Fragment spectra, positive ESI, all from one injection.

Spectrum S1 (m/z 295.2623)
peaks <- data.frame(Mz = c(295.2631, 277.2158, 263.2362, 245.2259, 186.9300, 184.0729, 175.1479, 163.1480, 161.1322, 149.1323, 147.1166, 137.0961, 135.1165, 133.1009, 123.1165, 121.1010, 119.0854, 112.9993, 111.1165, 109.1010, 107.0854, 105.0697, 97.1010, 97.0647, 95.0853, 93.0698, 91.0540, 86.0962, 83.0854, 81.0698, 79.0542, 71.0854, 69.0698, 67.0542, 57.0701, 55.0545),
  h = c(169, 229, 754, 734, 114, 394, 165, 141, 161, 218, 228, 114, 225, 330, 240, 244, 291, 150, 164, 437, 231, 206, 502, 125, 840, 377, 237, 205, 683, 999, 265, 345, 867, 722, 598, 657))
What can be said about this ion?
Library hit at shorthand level: FA 18:1;O methyl ester | C19H36O3 | [M+H-H2O]+. tR 5.6 min.

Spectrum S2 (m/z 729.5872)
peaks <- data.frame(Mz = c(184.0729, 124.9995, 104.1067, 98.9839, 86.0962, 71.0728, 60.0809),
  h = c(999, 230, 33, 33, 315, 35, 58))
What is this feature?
Assigned ions: 184.0729 C5H15NO4P+, 124.9995 C2H6O4P+, 86.0962 C5H12N+, 60.0809 C3H10N+. sphingomyelin; SM 36:2;O2; C41H81N2O6P; [M+H]+. tR 5.7 min.

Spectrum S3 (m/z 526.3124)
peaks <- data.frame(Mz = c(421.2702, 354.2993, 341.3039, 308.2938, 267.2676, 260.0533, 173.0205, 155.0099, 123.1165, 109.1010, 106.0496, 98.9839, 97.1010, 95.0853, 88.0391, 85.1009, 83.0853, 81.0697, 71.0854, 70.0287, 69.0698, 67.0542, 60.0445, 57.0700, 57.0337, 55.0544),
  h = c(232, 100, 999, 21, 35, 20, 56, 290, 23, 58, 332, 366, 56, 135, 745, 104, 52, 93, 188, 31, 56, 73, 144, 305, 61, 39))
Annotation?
Fragment formulas: 341.3039 C21H41O3+, 106.0496 C3H8NO3+, 98.9839 H4O4P+, 88.0391 C3H6NO2+. Lipid LPS 18:0 (C24H48NO9P, [M+H]+); chains and positions are not fixed. tR 5.8 min.

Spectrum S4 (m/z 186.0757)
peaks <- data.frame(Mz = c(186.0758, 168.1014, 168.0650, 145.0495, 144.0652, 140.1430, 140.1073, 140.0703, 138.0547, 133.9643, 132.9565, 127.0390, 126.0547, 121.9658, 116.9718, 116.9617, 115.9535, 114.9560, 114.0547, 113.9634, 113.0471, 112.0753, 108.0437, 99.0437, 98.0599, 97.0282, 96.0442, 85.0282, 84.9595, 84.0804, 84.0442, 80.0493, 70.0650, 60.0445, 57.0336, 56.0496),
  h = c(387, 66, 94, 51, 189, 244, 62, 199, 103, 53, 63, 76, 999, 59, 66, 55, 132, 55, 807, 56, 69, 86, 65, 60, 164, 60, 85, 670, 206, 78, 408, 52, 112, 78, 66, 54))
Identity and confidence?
Assigned ions: 126.0547 C6H8NO2+, 114.0547 C5H8NO2+. Composition C8H12NO4+; not identified further. tR 5.9 min.

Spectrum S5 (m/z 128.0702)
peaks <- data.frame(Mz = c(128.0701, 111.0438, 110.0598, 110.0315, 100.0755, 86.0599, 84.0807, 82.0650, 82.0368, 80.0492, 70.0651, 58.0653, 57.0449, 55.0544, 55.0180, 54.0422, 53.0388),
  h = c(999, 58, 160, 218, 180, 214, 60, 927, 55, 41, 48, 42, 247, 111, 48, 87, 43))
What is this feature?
Fragment formulas: 110.0598 C6H8NO+, 100.0755 C5H10NO+, 86.0599 C4H8NO+, 82.0650 C5H8N+. Composition C6H10NO2+; not identified further. tR 6.1 min.

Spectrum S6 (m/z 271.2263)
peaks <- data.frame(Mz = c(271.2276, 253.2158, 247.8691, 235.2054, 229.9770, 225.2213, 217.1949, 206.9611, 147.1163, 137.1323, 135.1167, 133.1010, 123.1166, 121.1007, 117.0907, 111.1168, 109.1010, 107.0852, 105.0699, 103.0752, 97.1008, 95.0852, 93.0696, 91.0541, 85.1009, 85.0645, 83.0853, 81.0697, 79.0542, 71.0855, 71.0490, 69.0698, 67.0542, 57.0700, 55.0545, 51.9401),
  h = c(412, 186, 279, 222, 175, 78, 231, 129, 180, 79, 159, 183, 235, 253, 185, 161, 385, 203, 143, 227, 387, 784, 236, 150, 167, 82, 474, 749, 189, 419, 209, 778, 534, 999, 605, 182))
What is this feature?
Fragment formulas: 95.0852 C7H11+, 69.0698 C5H9+, 57.0700 C4H9+. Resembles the [M+H-H2O]+ spectrum of MG 18:1 (m/z 339.2894); the precursor differs by -C5H8. 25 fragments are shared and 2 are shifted. That gives C16H31O3+. Treat the relationship as a lead only. tR 6.1 min.

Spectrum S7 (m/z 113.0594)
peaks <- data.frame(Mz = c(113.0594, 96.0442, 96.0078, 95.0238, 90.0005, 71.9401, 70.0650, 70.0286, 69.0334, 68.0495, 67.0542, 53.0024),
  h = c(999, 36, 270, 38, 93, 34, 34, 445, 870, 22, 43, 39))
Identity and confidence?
Composition C6H9O2+; not identified further. Likely class: Carboxylic acids and derivatives. tR 6.3 min.
Ranked candidates for C6H10O3 [M+H-H2O]+: (Hydroxyethyl)methacrylate, C=C(C)C(=O)OCCO, p=49%; none of these, p=51%

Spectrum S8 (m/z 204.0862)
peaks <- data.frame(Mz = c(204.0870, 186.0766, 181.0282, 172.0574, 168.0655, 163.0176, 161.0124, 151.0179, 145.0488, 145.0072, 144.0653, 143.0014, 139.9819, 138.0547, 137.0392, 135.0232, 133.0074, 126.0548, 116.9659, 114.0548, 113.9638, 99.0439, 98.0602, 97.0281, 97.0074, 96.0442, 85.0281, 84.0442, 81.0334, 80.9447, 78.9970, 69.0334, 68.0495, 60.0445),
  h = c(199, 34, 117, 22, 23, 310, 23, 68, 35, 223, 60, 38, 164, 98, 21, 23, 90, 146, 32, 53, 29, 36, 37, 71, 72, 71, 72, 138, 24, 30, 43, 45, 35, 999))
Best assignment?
Assigned ions: 126.0548 C6H8NO2+, 60.0445 C2H6NO+. Composition C8H14NO5+; not identified further. tR 6.3 min.
Ranked candidates: N-Acetyl-glucopyranosylamine, CC(=O)NC1OC(CO)C(O)C(O)C1O as [M+H-H2O]+, p=18%; N-acetylglucosamine, CC(=O)NC1C(O)OC(CO)C(O)C1O as [M+H-H2O]+, p=6%; CC(=O)NC1C(O)C2COC(O2)C1O as [M+H]+, p=6%; none of these, p=70%

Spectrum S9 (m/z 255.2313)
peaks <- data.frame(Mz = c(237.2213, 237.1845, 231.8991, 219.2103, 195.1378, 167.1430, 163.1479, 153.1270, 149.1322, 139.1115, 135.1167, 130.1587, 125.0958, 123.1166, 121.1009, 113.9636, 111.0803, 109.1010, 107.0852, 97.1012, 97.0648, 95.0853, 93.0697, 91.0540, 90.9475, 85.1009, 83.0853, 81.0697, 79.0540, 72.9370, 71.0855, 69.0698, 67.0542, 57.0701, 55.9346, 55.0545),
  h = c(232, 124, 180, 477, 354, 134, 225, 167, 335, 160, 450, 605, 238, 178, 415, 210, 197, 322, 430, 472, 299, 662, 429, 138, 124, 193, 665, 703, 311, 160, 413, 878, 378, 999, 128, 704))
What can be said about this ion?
Fragment formulas: 69.0698 C5H9+, 57.0701 C4H9+. Composition C16H31O2+; not identified further. tR 6.4 min.

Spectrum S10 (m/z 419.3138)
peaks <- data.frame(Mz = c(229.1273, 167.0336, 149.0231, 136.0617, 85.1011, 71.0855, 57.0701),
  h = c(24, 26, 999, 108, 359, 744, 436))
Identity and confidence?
Fragments: 149.0231 C8H5O3+, 71.0855 C5H11+. Composition C26H43O4+; not identified further. Likely class: Benzene and substituted derivatives. tR 6.4 min.

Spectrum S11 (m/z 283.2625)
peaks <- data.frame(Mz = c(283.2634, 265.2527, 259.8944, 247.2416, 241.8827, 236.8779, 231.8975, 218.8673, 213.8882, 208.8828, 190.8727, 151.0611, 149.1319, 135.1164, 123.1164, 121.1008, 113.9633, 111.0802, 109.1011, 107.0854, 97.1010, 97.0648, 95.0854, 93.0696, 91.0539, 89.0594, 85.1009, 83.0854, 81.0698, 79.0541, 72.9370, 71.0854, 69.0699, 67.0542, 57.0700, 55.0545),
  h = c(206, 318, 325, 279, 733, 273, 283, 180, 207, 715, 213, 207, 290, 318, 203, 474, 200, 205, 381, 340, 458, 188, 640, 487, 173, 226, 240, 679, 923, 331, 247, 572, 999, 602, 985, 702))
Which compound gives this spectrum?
Fragment formulas: 95.0854 C7H11+, 83.0854 C6H11+, 81.0698 C6H9+, 69.0699 C5H9+, 57.0700 C4H9+, 55.0545 C4H7+. Level 3: C18H34O2 | [M+H]+ | FA 18:1 or isomer. tR 6.5 min.

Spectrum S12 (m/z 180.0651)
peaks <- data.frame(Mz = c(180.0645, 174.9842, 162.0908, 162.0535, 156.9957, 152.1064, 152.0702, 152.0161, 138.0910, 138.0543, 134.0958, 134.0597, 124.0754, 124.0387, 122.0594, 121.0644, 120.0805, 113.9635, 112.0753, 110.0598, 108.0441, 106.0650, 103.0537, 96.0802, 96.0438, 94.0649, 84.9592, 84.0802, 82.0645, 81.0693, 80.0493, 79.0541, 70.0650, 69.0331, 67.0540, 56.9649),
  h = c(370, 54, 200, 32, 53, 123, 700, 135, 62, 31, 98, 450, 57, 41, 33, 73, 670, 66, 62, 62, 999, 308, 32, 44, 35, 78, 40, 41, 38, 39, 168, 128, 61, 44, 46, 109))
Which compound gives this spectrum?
Fragments: 152.0702 C8H10NO2+, 134.0597 C8H8NO+, 108.0441 C6H6NO+, 106.0650 C7H8N+. Composition C9H10NO3+; not identified further. tR 6.6 min.
Ranked candidates: alapyridaine, CC(C(=O)[O-])[n+]1cc(O)ccc1CO as [M+H-H2O]+, p=4%; 2-[2-formyl-5-(hydroxymethyl)pyrrol-1-yl]propanoic acid, CC(C(=O)O)n1c(C=O)ccc1CO as [M+H-H2O]+ (in silico), p=4%; CC1C(=O)OCc2ccc(C=O)n21 as [M+H]+, p=3%; none of these, p=89%

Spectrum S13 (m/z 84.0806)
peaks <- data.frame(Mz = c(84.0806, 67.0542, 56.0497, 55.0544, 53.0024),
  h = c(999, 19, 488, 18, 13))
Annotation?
Composition C5H10N+; not identified further. tR 6.6 min.
Ranked candidates: Prolinol, OCC1CCCN1 as [M+H-H2O]+, p=21%; piperidin-3-ol, OC1CCCNC1 as [M+H-H2O]+, p=10%; Tetrahydropyridine, C1=CNCCC1 as [M+H]+, p=5%; none of these, p=64%

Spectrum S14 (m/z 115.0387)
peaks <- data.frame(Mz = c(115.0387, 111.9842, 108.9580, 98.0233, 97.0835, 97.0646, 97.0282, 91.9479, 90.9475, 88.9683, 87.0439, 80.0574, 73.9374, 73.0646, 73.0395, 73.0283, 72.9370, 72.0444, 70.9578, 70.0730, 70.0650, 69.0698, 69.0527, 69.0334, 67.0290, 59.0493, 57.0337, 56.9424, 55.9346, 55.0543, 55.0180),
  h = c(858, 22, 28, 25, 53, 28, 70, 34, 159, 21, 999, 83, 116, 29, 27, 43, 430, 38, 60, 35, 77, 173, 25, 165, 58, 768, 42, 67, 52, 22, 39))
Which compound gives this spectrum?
Fragment formulas: 97.0282 C5H5O2+, 87.0439 C4H7O2+, 73.0283 C3H5O2+, 69.0334 C4H5O+, 59.0493 C3H7O+, 57.0337 C3H5O+. Composition C5H7O3+; not identified further. Possibly formed in the source. tR 6.8 min.

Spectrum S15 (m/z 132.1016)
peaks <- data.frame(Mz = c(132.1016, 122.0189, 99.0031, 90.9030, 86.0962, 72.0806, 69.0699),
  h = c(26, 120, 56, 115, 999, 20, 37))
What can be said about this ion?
Likely formula C6H13NO2 ([M+H]+, ion C6H14NO2+). tR 6.8 min.
Ranked candidates for C6H13NO2 [M+H]+: Leucine, CC(C)CC(N)C(=O)O, p=30%; Isoleucine, CCC(C)C(N)C(=O)O, p=13%; Norleucine, CCCCC(N)C(=O)O, p=3%; none of these, p=54%

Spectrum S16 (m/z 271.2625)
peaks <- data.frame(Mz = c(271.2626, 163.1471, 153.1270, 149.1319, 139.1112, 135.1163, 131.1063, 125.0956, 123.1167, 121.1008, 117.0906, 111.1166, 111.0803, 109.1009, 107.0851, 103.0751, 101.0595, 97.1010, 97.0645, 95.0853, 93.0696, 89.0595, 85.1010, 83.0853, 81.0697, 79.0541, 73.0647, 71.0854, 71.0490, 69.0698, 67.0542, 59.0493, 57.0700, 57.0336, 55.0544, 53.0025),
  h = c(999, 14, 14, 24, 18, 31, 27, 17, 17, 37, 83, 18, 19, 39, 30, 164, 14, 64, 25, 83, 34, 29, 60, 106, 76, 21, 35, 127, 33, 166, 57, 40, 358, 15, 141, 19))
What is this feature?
Main product ions: 103.0751 C5H11O2+, 83.0853 C6H11+, 71.0854 C5H11+, 69.0698 C5H9+, 57.0700 C4H9+, 55.0544 C4H7+. Likely formula C17H34O2 ([M+H]+, ion C17H35O2+). Likely class: Fatty Acyls. tR 6.9 min.
Ranked candidates for C17H34O2 [M+H]+: Methyl hexadecanoate, CCCCCCCCCCCCCCCC(=O)OC, p=19%; none of these, p=81%

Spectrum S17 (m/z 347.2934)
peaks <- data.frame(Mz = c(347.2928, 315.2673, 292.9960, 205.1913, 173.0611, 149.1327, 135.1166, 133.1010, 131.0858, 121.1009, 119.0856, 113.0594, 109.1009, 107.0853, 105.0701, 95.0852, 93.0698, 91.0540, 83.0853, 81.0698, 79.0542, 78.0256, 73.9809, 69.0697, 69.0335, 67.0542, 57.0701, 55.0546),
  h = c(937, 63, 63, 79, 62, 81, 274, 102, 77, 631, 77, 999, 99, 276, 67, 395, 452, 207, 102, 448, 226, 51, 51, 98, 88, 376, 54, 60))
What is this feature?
Main product ions: 121.1009 C9H13+, 113.0594 C6H9O2+. Composition C23H39O2+; not identified further. tR 6.9 min.

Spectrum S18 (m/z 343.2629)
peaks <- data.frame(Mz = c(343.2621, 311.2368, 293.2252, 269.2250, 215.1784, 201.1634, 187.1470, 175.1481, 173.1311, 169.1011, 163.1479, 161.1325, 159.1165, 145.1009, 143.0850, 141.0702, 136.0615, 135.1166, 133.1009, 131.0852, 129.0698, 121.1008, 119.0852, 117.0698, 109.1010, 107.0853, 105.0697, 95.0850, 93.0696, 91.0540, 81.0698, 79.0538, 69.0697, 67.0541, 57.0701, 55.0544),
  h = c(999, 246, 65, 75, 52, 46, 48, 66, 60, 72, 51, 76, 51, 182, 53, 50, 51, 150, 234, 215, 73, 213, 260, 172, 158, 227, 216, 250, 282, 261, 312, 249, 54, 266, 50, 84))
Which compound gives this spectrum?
Composition C23H35O2+; not identified further. tR 7.0 min.

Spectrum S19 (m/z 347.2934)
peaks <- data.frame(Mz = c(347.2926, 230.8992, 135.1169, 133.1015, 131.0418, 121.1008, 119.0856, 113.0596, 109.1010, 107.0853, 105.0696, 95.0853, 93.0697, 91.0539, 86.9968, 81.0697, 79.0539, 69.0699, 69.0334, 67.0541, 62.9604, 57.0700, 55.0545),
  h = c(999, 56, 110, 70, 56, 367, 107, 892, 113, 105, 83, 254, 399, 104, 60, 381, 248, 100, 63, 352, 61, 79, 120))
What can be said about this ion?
Main product ions: 113.0596 C6H9O2+, 93.0697 C7H9+, 81.0697 C6H9+. Composition C23H39O2+; not identified further. tR 7.4 min.

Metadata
Source: Mus musculus
MS platform: Q Exactive
Preparation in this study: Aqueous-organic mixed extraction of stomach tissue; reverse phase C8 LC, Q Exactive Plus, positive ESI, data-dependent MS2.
Stomach position: left
Material: stomach tissue
Health: uninfected
Method: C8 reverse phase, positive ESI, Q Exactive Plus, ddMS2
Time: 12 days
Project: Mice GIMap Stomach Positive
MassIVE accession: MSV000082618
